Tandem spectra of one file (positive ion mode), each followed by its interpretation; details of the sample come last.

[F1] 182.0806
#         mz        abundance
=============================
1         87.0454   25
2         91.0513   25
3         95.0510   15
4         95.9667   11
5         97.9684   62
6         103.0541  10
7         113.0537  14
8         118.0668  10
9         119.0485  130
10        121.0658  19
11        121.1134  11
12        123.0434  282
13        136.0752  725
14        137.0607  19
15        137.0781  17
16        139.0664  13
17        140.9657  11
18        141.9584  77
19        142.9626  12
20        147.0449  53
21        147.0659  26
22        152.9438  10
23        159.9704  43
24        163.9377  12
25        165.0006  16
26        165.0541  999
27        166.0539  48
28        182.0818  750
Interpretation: [M+H]+, C9H11NO3, NC(Cc1ccc(O)cc1)C(=O)O, Tyrosine [level 2]. Retention time: 0.6 min.
Peaks:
119.0485 C8H7O+
123.0434 C7H7O2+
136.0752 C8H10NO+
165.0541 C9H9O3+
182.0818 precursor

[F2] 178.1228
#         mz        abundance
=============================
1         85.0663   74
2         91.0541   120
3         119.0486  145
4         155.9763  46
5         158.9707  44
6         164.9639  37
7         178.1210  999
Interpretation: The ion is C11H16NO+. Retention time: 1.8 min.
Peaks:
91.0541 C7H7+
119.0486 C8H7O+
178.1210 precursor

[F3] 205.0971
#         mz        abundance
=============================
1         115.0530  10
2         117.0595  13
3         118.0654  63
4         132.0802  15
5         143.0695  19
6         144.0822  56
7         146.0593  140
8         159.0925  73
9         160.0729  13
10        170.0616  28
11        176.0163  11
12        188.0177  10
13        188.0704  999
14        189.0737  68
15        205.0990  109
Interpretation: Putatively Tryptophan (C11H12N2O2, [M+H]+): NC(Cc1c[nH]c2ccccc12)C(=O)O Could also be O=C(O)CNCc1c[nH]c2ccccc12. Retention time: 2.1 min.
Peaks:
118.0654 C8H8N+
132.0802 C9H10N+
146.0593 C9H8NO+
188.0704 C11H10NO2+
205.0990 precursor

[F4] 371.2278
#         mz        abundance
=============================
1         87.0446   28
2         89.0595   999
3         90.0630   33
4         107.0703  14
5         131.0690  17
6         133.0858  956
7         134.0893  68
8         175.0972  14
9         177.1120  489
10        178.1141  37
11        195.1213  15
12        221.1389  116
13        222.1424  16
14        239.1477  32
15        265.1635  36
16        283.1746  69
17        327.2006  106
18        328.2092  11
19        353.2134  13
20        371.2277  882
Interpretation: The ion is C16H35O9+. Likely class: Organooxygen compounds. Retention time: 2.7 min.
Peaks:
89.0595 C4H9O2+
177.1120 C8H17O4+
221.1389 C10H21O5+
283.1746 C12H27O7+
327.2006 C14H31O8+
371.2277 precursor

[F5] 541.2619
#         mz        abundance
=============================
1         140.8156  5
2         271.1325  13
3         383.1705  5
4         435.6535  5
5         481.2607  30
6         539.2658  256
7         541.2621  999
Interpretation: Unassigned. Retention time: 3.0 min.

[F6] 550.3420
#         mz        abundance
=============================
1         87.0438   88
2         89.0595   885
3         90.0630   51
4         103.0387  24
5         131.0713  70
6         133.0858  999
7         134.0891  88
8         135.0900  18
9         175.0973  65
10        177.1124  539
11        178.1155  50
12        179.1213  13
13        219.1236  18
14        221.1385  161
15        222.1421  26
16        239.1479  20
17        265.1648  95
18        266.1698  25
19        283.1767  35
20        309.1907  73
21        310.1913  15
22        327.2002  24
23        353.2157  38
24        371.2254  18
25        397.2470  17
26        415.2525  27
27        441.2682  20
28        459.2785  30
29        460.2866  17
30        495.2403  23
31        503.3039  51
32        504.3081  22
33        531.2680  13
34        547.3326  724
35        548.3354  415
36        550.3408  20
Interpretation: C23H52NO13+; most likely C23H48O13 as [M+NH4]+. No structure assigned. Likely class: Organooxygen compounds. Retention time: 3.1 min.
Candidates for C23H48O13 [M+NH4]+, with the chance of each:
OCCOCCOCCOCCOCCOCCOCCOCCOCCOCCOCCOCO (in silico): 0.06
OCCOCCOCCOCCOCCOCCOCCOCCOCCOCCOCC(O)CO (in silico): 0.05
other: 0.89
Peaks:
87.0438 C4H7O2+
89.0595 C4H9O2+
177.1124 C8H17O4+
221.1385 C10H21O5+
265.1648 C12H25O6+
503.3039 C22H47O12+

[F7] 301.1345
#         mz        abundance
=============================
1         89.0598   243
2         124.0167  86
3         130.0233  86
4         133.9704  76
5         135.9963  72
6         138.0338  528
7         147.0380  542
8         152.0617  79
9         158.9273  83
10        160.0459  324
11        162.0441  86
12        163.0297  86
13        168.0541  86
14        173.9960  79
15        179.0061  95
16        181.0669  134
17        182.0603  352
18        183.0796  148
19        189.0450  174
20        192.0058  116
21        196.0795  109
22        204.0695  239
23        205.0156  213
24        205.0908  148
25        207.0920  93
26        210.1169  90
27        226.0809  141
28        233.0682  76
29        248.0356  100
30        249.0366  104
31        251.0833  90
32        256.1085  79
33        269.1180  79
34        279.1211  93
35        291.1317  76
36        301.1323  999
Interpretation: Not annotated. Retention time: 3.1 min.

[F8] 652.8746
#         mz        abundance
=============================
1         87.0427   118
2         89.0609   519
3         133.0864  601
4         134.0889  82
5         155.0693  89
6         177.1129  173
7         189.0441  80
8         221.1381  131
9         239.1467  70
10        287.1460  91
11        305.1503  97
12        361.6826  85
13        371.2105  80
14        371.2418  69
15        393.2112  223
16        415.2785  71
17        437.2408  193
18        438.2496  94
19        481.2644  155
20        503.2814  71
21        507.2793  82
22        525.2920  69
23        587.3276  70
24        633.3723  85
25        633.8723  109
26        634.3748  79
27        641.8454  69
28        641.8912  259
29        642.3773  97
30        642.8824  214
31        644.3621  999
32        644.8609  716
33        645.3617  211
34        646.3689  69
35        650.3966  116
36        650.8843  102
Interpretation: Unassigned. Retention time: 3.6 min.

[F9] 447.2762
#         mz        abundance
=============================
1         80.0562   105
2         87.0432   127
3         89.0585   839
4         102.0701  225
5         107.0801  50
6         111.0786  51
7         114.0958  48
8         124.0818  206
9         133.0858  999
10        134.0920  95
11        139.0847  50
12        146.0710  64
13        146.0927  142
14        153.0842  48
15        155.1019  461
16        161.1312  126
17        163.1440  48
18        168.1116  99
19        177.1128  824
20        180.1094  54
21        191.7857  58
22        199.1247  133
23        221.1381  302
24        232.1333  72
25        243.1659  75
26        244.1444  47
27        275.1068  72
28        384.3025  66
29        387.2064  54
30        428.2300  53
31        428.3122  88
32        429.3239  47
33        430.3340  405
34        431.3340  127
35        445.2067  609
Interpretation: No annotation. Retention time: 3.9 min.

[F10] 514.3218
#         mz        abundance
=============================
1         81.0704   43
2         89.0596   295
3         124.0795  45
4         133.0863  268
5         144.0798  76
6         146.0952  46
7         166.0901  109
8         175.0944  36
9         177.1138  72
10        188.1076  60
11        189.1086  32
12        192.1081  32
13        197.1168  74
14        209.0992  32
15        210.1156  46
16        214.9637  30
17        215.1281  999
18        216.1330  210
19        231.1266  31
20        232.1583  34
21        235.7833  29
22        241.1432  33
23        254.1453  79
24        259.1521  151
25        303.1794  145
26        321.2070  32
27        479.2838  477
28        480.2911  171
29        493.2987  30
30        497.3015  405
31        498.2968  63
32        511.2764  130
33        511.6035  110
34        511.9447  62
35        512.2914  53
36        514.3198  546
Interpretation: C23H48NO11+; most likely C23H44O11 as [M+NH4]+. No structure assigned. Retention time: 3.9 min.
Candidates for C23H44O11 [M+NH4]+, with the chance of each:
O=C(O)CCCCCCCC(=O)OCCOCCOCCOCCOCCOCCOCCO (in silico): 0.20
other: 0.80
Peaks:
81.0704 C6H9+
89.0596 C4H9O2+
188.1076 C12H14NO+
197.1168 C11H17O3+
215.1281 C11H19O4+
259.1521 C13H23O5+
479.2838 C23H43O10+
514.3198 precursor

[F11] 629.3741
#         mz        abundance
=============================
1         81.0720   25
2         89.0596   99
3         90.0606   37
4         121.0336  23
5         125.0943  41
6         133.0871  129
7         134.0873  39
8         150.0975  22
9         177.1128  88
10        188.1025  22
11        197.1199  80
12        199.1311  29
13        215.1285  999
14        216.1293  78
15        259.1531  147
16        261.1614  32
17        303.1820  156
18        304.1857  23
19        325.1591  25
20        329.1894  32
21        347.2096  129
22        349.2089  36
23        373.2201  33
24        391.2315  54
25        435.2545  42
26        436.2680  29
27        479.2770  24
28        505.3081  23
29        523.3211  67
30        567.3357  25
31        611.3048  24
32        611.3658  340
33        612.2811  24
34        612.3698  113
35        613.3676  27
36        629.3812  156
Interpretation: C29H57O14+; most likely C29H56O14 as [M+H]+. No structure assigned. Retention time: 4.1 min.
Candidates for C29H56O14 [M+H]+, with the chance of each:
O=C(O)CCCCCCCC(=O)OCCOCCOCCOCCOCCOCCOCCOCCOCCOCCO (in silico): 0.20
other: 0.80
Peaks:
89.0596 C4H9O2+
177.1128 C8H17O4+
215.1285 C11H19O4+
259.1531 C13H23O5+
391.2315 C19H35O8+
611.3658 C29H55O13+

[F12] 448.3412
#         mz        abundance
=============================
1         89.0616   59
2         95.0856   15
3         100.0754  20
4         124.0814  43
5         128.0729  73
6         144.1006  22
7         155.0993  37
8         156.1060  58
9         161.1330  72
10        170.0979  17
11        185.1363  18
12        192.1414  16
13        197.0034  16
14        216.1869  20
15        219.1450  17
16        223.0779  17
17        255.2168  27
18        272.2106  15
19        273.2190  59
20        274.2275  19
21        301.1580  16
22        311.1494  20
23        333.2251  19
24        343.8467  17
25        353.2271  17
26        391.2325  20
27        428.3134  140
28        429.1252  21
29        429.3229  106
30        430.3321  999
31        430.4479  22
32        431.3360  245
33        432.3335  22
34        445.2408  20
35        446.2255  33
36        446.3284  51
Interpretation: The ion is C27H46NO4+. Likely class: Steroids and steroid derivatives. Retention time: 4.1 min.
Peaks:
161.1330 C12H17+
429.3229 C27H43NO3+•
430.3321 C27H44NO3+

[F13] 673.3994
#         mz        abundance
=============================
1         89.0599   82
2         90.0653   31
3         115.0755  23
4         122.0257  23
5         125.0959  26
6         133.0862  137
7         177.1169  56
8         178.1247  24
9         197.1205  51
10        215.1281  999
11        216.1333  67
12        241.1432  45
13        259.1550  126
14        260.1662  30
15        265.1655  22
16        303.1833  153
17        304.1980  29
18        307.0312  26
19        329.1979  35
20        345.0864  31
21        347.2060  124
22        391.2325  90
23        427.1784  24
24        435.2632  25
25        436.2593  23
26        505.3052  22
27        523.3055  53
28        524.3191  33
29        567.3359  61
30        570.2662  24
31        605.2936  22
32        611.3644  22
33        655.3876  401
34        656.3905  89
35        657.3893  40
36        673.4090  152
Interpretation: C31H61O15+; most likely C31H60O15 as [M+H]+. No structure assigned. Retention time: 4.1 min.
Candidates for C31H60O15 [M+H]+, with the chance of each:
O=C(O)CCCCCCCC(=O)OCCOCCOCCOCCOCCOCCOCCOCCOCCOCCOCCO (in silico): 0.22
other: 0.78
Peaks:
89.0599 C4H9O2+
215.1281 C11H19O4+
241.1432 C13H21O4+
259.1550 C13H23O5+
347.2060 C17H31O7+
391.2325 C19H35O8+
567.3359 C27H51O12+
655.3876 C31H59O14+

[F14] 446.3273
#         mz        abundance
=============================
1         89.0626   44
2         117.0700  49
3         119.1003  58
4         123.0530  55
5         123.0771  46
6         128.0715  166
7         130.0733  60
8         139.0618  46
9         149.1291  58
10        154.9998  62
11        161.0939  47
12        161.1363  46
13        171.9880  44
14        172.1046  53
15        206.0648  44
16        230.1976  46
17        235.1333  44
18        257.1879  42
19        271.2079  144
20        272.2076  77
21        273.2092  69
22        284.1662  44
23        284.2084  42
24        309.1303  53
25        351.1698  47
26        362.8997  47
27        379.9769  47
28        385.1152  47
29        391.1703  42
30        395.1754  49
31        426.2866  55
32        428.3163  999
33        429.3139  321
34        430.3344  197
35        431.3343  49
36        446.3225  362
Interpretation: The ion is C27H44NO4+. Retention time: 4.2 min.
Peaks:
117.0700 C9H9+
235.1333 C14H19O3+
257.1879 C18H25O+
428.3163 C27H42NO3+
446.3225 precursor

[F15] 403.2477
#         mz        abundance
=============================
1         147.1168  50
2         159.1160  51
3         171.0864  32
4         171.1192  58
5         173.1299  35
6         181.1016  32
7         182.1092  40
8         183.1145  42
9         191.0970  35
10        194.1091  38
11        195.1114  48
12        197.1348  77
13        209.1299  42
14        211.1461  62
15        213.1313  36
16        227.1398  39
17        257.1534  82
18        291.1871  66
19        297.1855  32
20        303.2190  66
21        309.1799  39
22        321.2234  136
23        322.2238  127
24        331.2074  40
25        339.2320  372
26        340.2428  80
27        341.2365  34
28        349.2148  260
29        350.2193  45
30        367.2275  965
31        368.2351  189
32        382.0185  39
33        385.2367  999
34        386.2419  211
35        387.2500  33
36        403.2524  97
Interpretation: Level 3: C24H34O5 | [M+H]+ | Dehydrocholic acid or isomer | CC(CCC(=O)O)C1CCC2C3C(=O)CC4CC(=O)CCC4(C)C3CC(=O)C12C. Class: Lipids and lipid-like molecules / Steroids and steroid derivatives. Retention time: 4.4 min.
Peaks:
147.1168 C11H15+
159.1160 C12H15+
257.1534 C17H21O2+
339.2320 C23H31O2+
349.2148 C24H29O2+
367.2275 C24H31O3+
368.2351 C24H32O3+•
385.2367 C24H33O4+

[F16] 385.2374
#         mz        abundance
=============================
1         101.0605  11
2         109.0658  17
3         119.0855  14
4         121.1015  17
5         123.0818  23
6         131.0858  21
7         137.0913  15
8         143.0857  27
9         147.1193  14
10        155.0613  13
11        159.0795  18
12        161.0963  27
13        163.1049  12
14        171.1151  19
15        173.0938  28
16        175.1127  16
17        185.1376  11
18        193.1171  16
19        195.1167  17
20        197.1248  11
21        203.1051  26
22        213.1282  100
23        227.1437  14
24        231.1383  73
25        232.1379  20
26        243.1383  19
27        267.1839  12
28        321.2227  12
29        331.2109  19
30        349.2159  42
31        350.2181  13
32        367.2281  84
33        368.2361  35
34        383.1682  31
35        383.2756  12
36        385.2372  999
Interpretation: The ion is C24H33O4+. Retention time: 4.8 min.
Peaks:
101.0605 C5H9O2+
119.0855 C9H11+
121.1015 C9H13+
131.0858 C10H11+
143.0857 C11H11+
159.0795 C11H11O+
161.0963 C11H13O+
195.1167 C15H15+
203.1051 C13H15O2+
213.1282 C15H17O+
227.1437 C16H19O+
231.1383 C15H19O2+
243.1383 C16H19O2+
349.2159 C24H29O2+
367.2281 C24H31O3+
368.2361 C24H32O3+•
385.2372 precursor

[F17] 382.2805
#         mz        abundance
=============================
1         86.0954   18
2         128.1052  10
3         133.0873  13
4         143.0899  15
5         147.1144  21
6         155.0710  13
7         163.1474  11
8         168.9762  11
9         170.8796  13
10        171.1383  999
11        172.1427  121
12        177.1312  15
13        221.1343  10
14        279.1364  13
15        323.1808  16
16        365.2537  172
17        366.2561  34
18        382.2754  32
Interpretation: C18H40NO7+; most likely C18H36O7 as [M+NH4]+. No structure assigned. Likely class: Fatty Acyls. Retention time: 5.0 min.
Candidates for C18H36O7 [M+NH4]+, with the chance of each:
CCCCCCCC(=O)OCCOCCOCCOCCOCCO: 0.46
other: 0.54
Peaks:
171.1383 C10H19O2+
365.2537 C18H37O7+
382.2754 precursor

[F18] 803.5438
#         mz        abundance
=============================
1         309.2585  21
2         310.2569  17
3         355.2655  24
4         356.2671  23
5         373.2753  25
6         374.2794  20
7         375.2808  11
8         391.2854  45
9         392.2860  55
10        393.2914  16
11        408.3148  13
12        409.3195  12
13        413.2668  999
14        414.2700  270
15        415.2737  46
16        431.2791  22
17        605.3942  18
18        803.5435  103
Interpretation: The ion is C48H76NaO8+. Likely class: Steroids and steroid derivatives. Retention time: 5.2 min.
Peaks:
391.2854 C24H39O4+
803.5435 precursor

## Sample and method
Organism or sample type: Homo sapiens
Acquired on: maXis impact HD
Run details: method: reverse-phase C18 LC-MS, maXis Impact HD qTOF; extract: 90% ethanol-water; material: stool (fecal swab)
Dataset: American Gut Phase 1 - Metabolomics
Keywords: human, stool, fecal, metabolome
Repository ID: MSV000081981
